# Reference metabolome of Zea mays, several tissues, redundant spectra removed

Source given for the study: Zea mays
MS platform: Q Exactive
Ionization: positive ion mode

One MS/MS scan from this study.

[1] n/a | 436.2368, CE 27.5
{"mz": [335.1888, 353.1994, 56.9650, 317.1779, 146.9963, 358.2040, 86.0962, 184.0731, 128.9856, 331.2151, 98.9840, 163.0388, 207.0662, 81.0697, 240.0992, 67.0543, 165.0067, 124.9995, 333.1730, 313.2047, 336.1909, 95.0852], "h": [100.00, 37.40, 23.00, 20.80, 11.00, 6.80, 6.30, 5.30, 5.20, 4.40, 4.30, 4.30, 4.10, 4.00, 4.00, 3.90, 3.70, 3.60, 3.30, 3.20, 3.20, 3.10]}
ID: Unassigned.
